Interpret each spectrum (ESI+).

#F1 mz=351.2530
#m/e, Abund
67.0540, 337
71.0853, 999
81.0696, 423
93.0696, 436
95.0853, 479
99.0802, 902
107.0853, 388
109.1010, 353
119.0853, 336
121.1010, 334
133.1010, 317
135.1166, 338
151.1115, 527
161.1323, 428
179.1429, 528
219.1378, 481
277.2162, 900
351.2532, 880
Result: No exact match. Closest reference: FA 18:3;O ([M+H]+ 295.2268), shifted by +56.0262 (+C3H4O). Formula C21H34O4, [M+H]+. The scaffold is a hypothesis. Elutes at 9.7 min.
Assigned peaks: 67.0540: C5H7+ | 71.0853: C5H11+ | 81.0696: C6H9+ | 93.0696: C7H9+ | 95.0853: C7H11+ | 99.0802: C6H11O+ | 107.0853: C8H11+ | 109.1010: C8H13+ | 119.0853: C9H11+ | 121.1010: C9H13+ | 133.1010: C10H13+ | 135.1166: C10H15+ | 151.1115: C10H15O+ | 161.1323: C12H17+ | 179.1429: C12H19O+ | 219.1378: C14H19O2+ | 277.2162: C18H29O2+ | 351.2532: precursor

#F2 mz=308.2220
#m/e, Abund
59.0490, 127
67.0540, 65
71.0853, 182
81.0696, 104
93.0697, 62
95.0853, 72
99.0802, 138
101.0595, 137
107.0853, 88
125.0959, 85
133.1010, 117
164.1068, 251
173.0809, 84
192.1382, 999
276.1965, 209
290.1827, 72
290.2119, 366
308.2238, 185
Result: Likely formula C18H29NO3 ([M+H]+, ion C18H30NO3+). Estimated probability 0.88. Elutes at 9.7 min.
Assigned peaks: 59.0490: C3H7O+ | 67.0540: C5H7+ | 71.0853: C5H11+ | 81.0696: C6H9+ | 93.0697: C7H9+ | 95.0853: C7H11+ | 99.0802: C6H11O+ | 101.0595: C5H9O2+ | 107.0853: C8H11+ | 125.0959: C8H13O+ | 133.1010: C10H13+ | 164.1068: C10H14NO+ | 192.1382: C12H18NO+ | 290.2119: C18H28NO2+ | 308.2238: precursor

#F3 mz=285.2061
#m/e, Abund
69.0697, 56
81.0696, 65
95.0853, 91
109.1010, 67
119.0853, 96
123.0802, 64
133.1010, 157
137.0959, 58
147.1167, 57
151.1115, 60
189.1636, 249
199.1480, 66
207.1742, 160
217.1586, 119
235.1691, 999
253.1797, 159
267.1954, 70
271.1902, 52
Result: Likely formula C16H28O4 ([M+H]+, ion C16H29O4+). Estimated probability 0.88. Elutes at 9.7 min.
Assigned peaks: 69.0697: C5H9+ | 81.0696: C6H9+ | 95.0853: C7H11+ | 109.1010: C8H13+ | 119.0853: C9H11+ | 123.0802: C8H11O+ | 133.1010: C10H13+ | 137.0959: C9H13O+ | 147.1167: C11H15+ | 151.1115: C10H15O+ | 189.1636: C14H21+ | 199.1480: C15H19+ | 207.1742: C14H23O+ | 217.1586: C15H21O+ | 235.1691: C15H23O2+ | 253.1797: C15H25O3+ | 267.1954: C16H27O3+ | 271.1902: C15H27O4+

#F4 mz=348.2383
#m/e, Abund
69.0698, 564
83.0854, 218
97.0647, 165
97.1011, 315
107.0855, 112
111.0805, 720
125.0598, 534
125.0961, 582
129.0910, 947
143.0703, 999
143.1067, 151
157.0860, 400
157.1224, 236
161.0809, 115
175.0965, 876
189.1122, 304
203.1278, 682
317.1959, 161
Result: Likely formula C17H30O6 ([M+NH4]+, ion C17H34NO6+). Estimated probability 0.74. Elutes at 9.8 min.
Assigned peaks: 69.0698: C5H9+ | 83.0854: C6H11+ | 97.0647: C6H9O+ | 97.1011: C7H13+ | 107.0855: C8H11+ | 111.0805: C7H11O+ | 125.0598: C7H9O2+ | 125.0961: C8H13O+ | 129.0910: C7H13O2+ | 143.0703: C7H11O3+ | 143.1067: C8H15O2+ | 157.0860: C8H13O3+ | 157.1224: C9H17O2+ | 161.0809: C7H13O4+ | 175.0965: C8H15O4+ | 189.1122: C9H17O4+ | 203.1278: C10H19O4+ | 317.1959: C16H29O6+

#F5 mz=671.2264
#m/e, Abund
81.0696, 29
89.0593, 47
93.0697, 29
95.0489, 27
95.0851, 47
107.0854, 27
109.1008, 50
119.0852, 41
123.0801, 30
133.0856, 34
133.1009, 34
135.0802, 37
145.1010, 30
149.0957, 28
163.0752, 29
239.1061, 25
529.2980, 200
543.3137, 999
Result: Unknown. Elutes at 9.8 min.

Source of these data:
Instrument: Orbitrap Fusion Lumos
Preparation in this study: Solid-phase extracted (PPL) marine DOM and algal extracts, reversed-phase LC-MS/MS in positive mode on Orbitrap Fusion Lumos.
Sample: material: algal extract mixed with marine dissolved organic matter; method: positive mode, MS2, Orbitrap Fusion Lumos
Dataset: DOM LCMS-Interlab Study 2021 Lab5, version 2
